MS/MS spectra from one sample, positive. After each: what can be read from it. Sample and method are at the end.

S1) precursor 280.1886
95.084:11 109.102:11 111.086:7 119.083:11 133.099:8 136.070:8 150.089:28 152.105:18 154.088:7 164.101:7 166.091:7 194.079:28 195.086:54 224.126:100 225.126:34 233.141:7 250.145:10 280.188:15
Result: Ion C16H26NO3+, likely [M+H]+ of C16H25NO3; structure open. RT 6.7 min.
Peak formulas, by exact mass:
  280.188 = C16H26NO3+ (precursor)
  250.145 = C14H20NO3+
  224.126 = C12H18NO3+
  194.079 = C10H12NO3+
  152.105 = C9H14NO+
  150.089 = C9H12NO+
  109.102 = C8H13+
  95.084 = C7H11+

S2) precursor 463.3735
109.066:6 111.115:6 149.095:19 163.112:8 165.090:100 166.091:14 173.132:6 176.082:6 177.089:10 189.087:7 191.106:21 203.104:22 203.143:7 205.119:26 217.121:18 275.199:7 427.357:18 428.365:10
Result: Ion C29H51O4+, likely [M+H]+ of C29H50O4; structure open. Class: Prenol lipids. RT 8.6 min.
Peak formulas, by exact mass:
  427.357 = C29H47O2+
  275.199 = C18H27O2+
  217.121 = C14H17O2+
  203.143 = C14H19O+
  203.104 = C13H15O2+
  191.106 = C12H15O2+
  173.132 = C13H17+
  165.090 = C10H13O2+
  163.112 = C11H15O+
  149.095 = C10H13O+
Possible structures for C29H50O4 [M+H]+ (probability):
  Cc1c(C)c2c(c(C)c1O)CCC(C)(CCCC(C)CCCC(C)(O)CCCC(C)(C)O)O2: 22%
  Cc1c(C)c2c(c(C)c1O)CCC(C)(CCCC(C)CC(O)CC(C)CCCC(C)(C)O)O2: 5%
  CC1=C(C)C(=O)C(CCC(C)(O)CCCC(C)CCCC(C)CCCC(C)CO)=C(C)C1=O: 4%
  other: 69%

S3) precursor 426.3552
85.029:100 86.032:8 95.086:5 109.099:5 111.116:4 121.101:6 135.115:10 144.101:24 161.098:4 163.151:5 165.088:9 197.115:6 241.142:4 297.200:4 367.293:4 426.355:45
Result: Ion formula C25H48NO4+; adduct and structure open. Class: Fatty Acyls. RT 7.7 min.
Peak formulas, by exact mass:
  426.355 = C25H48NO4+ (precursor)
  241.142 = C13H21O4+
  144.101 = C7H14NO2+
  135.115 = C10H15+
  121.101 = C9H13+
  111.116 = C8H15+
  95.086 = C7H11+
  85.029 = C4H5O2+

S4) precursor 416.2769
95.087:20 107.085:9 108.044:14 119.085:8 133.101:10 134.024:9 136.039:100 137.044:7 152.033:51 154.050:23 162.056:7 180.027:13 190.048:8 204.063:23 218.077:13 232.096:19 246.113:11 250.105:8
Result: Ion C25H38NO4+, likely [M+H]+ of C25H37NO4; structure open. Class: Benzene and substituted derivatives. RT 8.3 min.
Peak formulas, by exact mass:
  250.105 = C13H16NO4+
  246.113 = C14H16NO3+
  232.096 = C13H14NO3+
  204.063 = C11H10NO3+
  190.048 = C10H8NO3+
  162.056 = C9H8NO2+
  154.050 = C7H8NO3+
  152.033 = C7H6NO3+
  136.039 = C7H6NO2+
  134.024 = C7H4NO2+
  133.101 = C10H13+
  119.085 = C9H11+
  108.044 = C6H6NO+
  107.085 = C8H11+

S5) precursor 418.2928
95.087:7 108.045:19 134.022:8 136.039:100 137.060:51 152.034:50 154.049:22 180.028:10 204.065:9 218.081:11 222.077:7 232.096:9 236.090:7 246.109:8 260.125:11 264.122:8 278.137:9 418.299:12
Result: Ion formula C25H40NO4+; adduct and structure open. RT 7.5 min.
Peak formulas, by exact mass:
  418.299 = C25H40NO4+ (precursor)
  278.137 = C15H20NO4+
  264.122 = C14H18NO4+
  260.125 = C15H18NO3+
  236.090 = C12H14NO4+
  232.096 = C13H14NO3+
  222.077 = C11H12NO4+
  218.081 = C12H12NO3+
  204.065 = C11H10NO3+
  180.028 = C8H6NO4+
  154.049 = C7H8NO3+
  152.034 = C7H6NO3+
  137.060 = C8H9O2+
  136.039 = C7H6NO2+
  134.022 = C7H4NO2+
  108.045 = C6H6NO+

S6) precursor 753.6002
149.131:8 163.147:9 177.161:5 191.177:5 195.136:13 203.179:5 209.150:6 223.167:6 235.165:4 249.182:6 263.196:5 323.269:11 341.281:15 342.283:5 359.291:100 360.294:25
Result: Ion formula C48H81O6+; adduct and structure open. RT 7.3 min.
Peak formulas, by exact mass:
  359.291 = C24H39O2+
  341.281 = C24H37O+
  249.182 = C16H25O2+
  223.167 = C14H23O2+
  203.179 = C15H23+
  195.136 = C12H19O2+
  191.177 = C14H23+
  163.147 = C12H19+
  149.131 = C11H17+

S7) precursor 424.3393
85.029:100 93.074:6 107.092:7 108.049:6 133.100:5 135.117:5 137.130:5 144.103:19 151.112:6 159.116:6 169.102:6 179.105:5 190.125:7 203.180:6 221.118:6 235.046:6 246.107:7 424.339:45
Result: Ion formula C25H46NO4+; adduct and structure open. Class: Fatty Acyls. RT 7.2 min.
Peak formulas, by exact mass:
  424.339 = C25H46NO4+ (precursor)
  221.118 = C13H17O3+
  203.180 = C15H23+
  179.105 = C11H15O2+
  169.102 = C13H13+
  159.116 = C12H15+
  151.112 = C10H15O+
  144.103 = C7H14NO2+
  135.117 = C10H15+
  133.100 = C10H13+
  85.029 = C4H5O2+

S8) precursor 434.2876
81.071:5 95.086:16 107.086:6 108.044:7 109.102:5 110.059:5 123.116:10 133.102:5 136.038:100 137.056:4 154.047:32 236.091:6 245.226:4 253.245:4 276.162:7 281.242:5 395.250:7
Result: Ion C25H40NO5+, likely [M+H]+ of C25H39NO5; structure open. RT 7.7 min.
Peak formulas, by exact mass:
  245.226 = C18H29+
  236.091 = C12H14NO4+
  136.038 = C7H6NO2+
  133.102 = C10H13+
  123.116 = C9H15+
  110.059 = C6H8NO+
  109.102 = C8H13+
  108.044 = C6H6NO+
  107.086 = C8H11+
  95.086 = C7H11+
  81.071 = C6H9+

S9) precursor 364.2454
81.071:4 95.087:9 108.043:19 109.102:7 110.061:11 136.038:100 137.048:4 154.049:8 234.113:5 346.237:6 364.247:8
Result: Ion formula C21H34NO4+; adduct and structure open. Class: Benzene and substituted derivatives. RT 8.0 min.
Peak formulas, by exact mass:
  364.247 = C21H34NO4+ (precursor)
  346.237 = C21H32NO3+
  234.113 = C13H16NO3+
  154.049 = C7H8NO3+
  136.038 = C7H6NO2+
  110.061 = C6H8NO+
  109.102 = C8H13+
  108.043 = C6H6NO+
  95.087 = C7H11+
  81.071 = C6H9+

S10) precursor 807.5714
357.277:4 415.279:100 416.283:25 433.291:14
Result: Ion formula C48H80NaO8+; adduct and structure open. Class: Steroids and steroid derivatives. RT 6.2 min.

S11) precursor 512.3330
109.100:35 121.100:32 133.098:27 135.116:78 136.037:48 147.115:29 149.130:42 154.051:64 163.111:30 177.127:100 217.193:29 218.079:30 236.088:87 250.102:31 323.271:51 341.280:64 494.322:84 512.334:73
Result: Ion C31H46NO5+, likely [M+H]+ of C31H45NO5; structure open. Class: Steroids and steroid derivatives. RT 7.2 min.
Peak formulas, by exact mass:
  512.334 = C31H46NO5+ (precursor)
  494.322 = C31H44NO4+
  341.280 = C24H37O+
  323.271 = C24H35+
  218.079 = C12H12NO3+
  217.193 = C16H25+
  177.127 = C12H17O+
  163.111 = C11H15O+
  154.051 = C7H8NO3+
  135.116 = C10H15+
  121.100 = C9H13+
  109.100 = C8H13+
Possible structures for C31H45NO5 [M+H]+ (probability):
  CC(CCC(=O)Nc1ccc(O)c(C(=O)O)c1)C1CCC2C3CCC4CC(O)CCC4(C)C3CCC12C (in silico): 20%
  CC(CCC(=O)Nc1ccc(O)c(C(=O)O)c1)C1CCC2C3C(O)CC4CCCCC4(C)C3CCC12C: 5%
  other: 75%

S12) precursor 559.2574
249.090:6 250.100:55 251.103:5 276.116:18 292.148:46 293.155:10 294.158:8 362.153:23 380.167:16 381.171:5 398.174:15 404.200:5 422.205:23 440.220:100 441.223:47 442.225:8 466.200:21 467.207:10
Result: Ion C33H36FN2O5+, likely [M+H]+ of C33H35FN2O5; structure open. Class: Pyrroles. RT 6.2 min.
Peak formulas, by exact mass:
  292.148 = C20H19FN+
  276.116 = C19H15FN+
  250.100 = C17H13FN+

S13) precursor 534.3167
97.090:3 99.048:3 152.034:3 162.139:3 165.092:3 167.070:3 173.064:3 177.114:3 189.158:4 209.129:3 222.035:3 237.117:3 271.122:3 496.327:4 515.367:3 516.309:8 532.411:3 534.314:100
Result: Ion C31H45NNaO5+, likely [M+Na]+ of C31H45NO5; structure open. Class: Steroids and steroid derivatives. Another ion of the same compound would help confirm this. RT 7.4 min.
Peak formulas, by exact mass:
  534.314 = C31H45NNaO5+ (precursor)
  516.309 = C31H43NNaO4+
  167.070 = C9H11O3+
  165.092 = C10H13O2+
  152.034 = C7H6NO3+

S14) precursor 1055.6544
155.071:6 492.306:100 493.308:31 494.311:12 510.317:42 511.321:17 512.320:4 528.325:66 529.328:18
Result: Ion formula C62H91N2O12+; adduct and structure open. RT 6.1 min.
Peak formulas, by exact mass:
  155.071 = C8H11O3+

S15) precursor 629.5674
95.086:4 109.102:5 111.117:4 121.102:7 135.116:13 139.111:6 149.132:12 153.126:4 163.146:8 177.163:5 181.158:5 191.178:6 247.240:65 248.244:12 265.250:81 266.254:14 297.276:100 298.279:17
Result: Ion formula C38H77O6+; adduct and structure open. RT 8.5 min.
Peak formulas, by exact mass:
  297.276 = C19H37O2+
  265.250 = C18H33O+
  247.240 = C18H31+
  191.178 = C14H23+
  181.158 = C12H21O+
  177.163 = C13H21+
  163.146 = C12H19+
  153.126 = C10H17O+
  149.132 = C11H17+
  139.111 = C9H15O+
  135.116 = C10H15+
  121.102 = C9H13+
  111.117 = C8H15+
  109.102 = C8H13+
  95.086 = C7H11+

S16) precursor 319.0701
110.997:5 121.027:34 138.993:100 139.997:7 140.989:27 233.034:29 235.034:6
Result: [M+H]+, C17H15ClO4, c1cc(Cl)ccc1C(=O)c1ccc(OC(C)(C)C(=O)O)cc1, Fenofibric acid [level 2]. Compound class: Benzenoids / Benzene and substituted derivatives. RT 6.1 min.
Peak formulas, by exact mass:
  233.034 = C13H10ClO2+ (piece *Oc1ccc(C(=O)c2ccc(Cl)cc2)cc1)
  138.993 = C7H4ClO+ (piece *C(=O)c1ccc(Cl)cc1)
  121.027 = C7H5O2+

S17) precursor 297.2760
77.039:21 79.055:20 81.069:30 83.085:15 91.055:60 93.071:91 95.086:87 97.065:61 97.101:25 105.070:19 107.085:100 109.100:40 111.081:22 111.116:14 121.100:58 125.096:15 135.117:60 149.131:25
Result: Ion formula C19H37O2+; adduct and structure open. Class: Fatty Acyls. RT 8.5 min.
Peak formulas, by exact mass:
  149.131 = C11H17+
  135.117 = C10H15+
  125.096 = C8H13O+
  121.100 = C9H13+
  111.116 = C8H15+
  111.081 = C7H11O+
  109.100 = C8H13+
  107.085 = C8H11+
  105.070 = C8H9+
  97.101 = C7H13+
  97.065 = C6H9O+
  95.086 = C7H11+
  93.071 = C7H9+
  91.055 = C7H7+
  83.085 = C6H11+
  81.069 = C6H9+
  79.055 = C6H7+
  77.039 = C6H5+

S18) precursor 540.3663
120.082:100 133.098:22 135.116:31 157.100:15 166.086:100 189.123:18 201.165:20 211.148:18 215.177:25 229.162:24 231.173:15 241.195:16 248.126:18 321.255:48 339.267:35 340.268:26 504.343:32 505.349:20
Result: C33H49NO5, [M+H]+: Phe-DCA or an isomer (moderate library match). CC(CCC(=O)NC(Cc1ccccc1)C(=O)O)C1CCC2C3CCC4CC(O)CCC4(C)C3CC(O)C12C Alternative with the same formula: Phenylalanine conjugated chenodeoxycholic acid (CC(CCC(=O)NC(Cc1ccccc1)C(=O)O)C1CCC2C3C(O)CC4CC(O)CCC4(C)C3CCC12C). RT 6.6 min.
Peak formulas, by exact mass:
  339.267 = C24H35O+
  321.255 = C24H33+
  248.126 = C14H18NO3+
  241.195 = C18H25+
  231.173 = C16H23O+
  215.177 = C16H23+
  211.148 = C16H19+
  166.086 = C9H12NO2+
  135.116 = C10H15+
  120.082 = C8H10N+

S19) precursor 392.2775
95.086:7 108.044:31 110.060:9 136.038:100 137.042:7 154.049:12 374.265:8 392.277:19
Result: Ion formula C23H38NO4+; adduct and structure open. Class: Benzene and substituted derivatives. RT 8.7 min.
Peak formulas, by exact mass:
  392.277 = C23H38NO4+ (precursor)
  374.265 = C23H36NO3+
  154.049 = C7H8NO3+
  136.038 = C7H6NO2+
  110.060 = C6H8NO+
  108.044 = C6H6NO+
  95.086 = C7H11+

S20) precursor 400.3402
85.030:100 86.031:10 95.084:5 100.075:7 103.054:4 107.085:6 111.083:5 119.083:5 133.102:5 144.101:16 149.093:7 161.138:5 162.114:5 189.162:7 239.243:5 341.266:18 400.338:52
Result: Fragments are those of a acylcarnitine. Mass fits CAR 16:0, C23H45NO4, as [M+H]+. RT 7.5 min.
Peak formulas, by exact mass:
  400.338 = C23H46NO4+ (precursor)
  341.266 = C20H37O4+
  189.162 = C14H21+
  144.101 = C7H14NO2+
  133.102 = C10H13+
  107.085 = C8H11+
  103.054 = C8H7+
  100.075 = C5H10NO+
  95.084 = C7H11+
  85.030 = C4H5O2+

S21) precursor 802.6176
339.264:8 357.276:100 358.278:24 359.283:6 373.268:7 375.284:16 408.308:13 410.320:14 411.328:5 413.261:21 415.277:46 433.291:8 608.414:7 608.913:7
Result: Ion formula C48H84NO8+; adduct and structure open. Another ion of the same compound would help confirm this. RT 6.3 min.
Peak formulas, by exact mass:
  608.414 = C34H58NO8+
  411.328 = C28H43O2+
  408.308 = C24H42NO4+
  357.276 = C24H37O2+

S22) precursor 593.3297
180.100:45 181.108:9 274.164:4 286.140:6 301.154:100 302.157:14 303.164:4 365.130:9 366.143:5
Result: Ion C33H45N4O6+, likely [M+H]+ of C33H44N4O6; structure open. Class: Tetrapyrroles and derivatives. RT 7.1 min.
Peak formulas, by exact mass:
  366.143 = C20H20N3O4+
  303.164 = C12H23N4O5+
  301.154 = C17H21N2O3+
  286.140 = C12H20N3O5+
  274.164 = C13H24NO5+
Possible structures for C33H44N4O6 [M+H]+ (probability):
  Urobilinogen, CCC1=C(C)C(Cc2[nH]c(Cc3[nH]c(CC4NC(=O)C(C)=C4CC)c(C)c3CCC(=O)O)c(CCC(=O)O)c2C)NC1=O: 45%
  other: 55%

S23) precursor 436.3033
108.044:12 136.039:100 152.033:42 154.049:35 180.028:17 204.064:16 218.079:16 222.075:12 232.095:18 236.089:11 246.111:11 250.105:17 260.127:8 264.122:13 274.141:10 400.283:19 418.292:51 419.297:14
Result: Ion C25H42NO5+, likely [M+H]+ of C25H41NO5; structure open. Class: Benzene and substituted derivatives. RT 7.5 min.
Peak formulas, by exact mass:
  418.292 = C25H40NO4+
  400.283 = C25H38NO3+
  264.122 = C14H18NO4+
  250.105 = C13H16NO4+
  236.089 = C12H14NO4+
  232.095 = C13H14NO3+
  222.075 = C11H12NO4+
  218.079 = C12H12NO3+
  204.064 = C11H10NO3+
  180.028 = C8H6NO4+
  154.049 = C7H8NO3+
  152.033 = C7H6NO3+
  136.039 = C7H6NO2+
  108.044 = C6H6NO+
Possible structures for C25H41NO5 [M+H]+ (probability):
  CCCCCCC(O)CCCCCCCCCCC(=O)Nc1ccc(O)c(C(=O)O)c1 (in silico): 21%
  other: 79%

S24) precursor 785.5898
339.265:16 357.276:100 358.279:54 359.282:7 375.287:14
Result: Ion formula C48H81O8+; adduct and structure open. Class: Steroids and steroid derivatives. RT 6.2 min.
Peak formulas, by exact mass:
  375.287 = C24H39O3+
  357.276 = C24H37O2+
  339.265 = C24H35O+

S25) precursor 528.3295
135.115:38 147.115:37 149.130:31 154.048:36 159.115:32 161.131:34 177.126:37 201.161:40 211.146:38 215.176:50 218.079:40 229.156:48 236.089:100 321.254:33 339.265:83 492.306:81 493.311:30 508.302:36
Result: Ion formula C31H46NO6+; adduct and structure open. Class: Steroids and steroid derivatives. RT 6.1 min.
Peak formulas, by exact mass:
  492.306 = C31H42NO4+
  339.265 = C24H35O+
  321.254 = C24H33+
  236.089 = C12H14NO4+
  229.156 = C16H21O+
  218.079 = C12H12NO3+
  211.146 = C16H19+
  201.161 = C15H21+
  177.126 = C12H17O+
  161.131 = C12H17+
  159.115 = C12H15+
  154.048 = C7H8NO3+
  147.115 = C11H15+
  135.115 = C10H15+

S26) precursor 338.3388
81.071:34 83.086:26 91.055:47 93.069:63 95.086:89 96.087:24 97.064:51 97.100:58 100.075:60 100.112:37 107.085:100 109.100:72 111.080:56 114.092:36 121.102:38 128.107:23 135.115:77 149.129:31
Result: Ion formula C22H44NO+; adduct and structure open. Class: Fatty Acyls. RT 9.8 min.
Peak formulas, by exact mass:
  135.115 = C10H15+
  128.107 = C7H14NO+
  121.102 = C9H13+
  114.092 = C6H12NO+
  111.080 = C7H11O+
  109.100 = C8H13+
  107.085 = C8H11+
  100.112 = C6H14N+
  100.075 = C5H10NO+
  97.100 = C7H13+
  97.064 = C6H9O+
  95.086 = C7H11+
  93.069 = C7H9+
  91.055 = C7H7+
  83.086 = C6H11+
  81.071 = C6H9+

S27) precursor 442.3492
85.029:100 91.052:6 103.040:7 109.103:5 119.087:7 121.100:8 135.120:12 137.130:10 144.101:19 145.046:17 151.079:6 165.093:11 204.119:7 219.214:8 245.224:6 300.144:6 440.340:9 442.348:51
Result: Level 3: CAR 18:1;O | C25H47NO5 | [M+H]+. RT 6.8 min.
Peak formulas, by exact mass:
  442.348 = C25H48NO5+ (precursor)
  144.101 = C7H14NO2+
  121.100 = C9H13+
  103.040 = C4H7O3+
  85.029 = C4H5O2+

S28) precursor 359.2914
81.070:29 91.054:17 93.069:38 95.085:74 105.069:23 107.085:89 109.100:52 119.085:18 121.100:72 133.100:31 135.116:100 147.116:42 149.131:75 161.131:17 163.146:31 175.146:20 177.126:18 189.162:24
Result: Ion formula C24H39O2+; adduct and structure open. Class: Steroids and steroid derivatives. May be an in-source fragment. RT 7.3 min.
Peak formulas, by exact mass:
  189.162 = C14H21+
  177.126 = C12H17O+
  163.146 = C12H19+
  161.131 = C12H17+
  149.131 = C11H17+
  147.116 = C11H15+
  135.116 = C10H15+
  133.100 = C10H13+
  121.100 = C9H13+
  119.085 = C9H11+
  109.100 = C8H13+
  107.085 = C8H11+
  105.069 = C8H9+
  95.085 = C7H11+
  93.069 = C7H9+
  91.054 = C7H7+
  81.070 = C6H9+

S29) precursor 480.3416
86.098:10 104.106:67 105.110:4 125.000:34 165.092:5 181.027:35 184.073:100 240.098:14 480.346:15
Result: Ion formula C24H51NO6P+; adduct and structure open. Class: Glycerophospholipids. RT 6.9 min.
Peak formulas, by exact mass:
  480.346 = C24H51NO6P+ (precursor)
  240.098 = C8H19NO5P+
  184.073 = C5H15NO4P+
  165.092 = C10H13O2+
  125.000 = C2H6O4P+
  104.106 = C5H14NO+

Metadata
Listed for the study as a whole: Homo sapiens, Bacteria
MS platform: Orbitrap Fusion
Study design: Fecal samples from patients with ulcerative colitis of varying endoscopic severity were profiled by metabolomics and TMT metaproteomics. The design compares severity groups (UC 1 to 5) based on clinical endoscopic scores.
Preparation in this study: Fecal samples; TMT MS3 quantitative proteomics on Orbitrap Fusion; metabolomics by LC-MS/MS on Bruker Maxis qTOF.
Study: UC Severity Multiomics MSV000082094
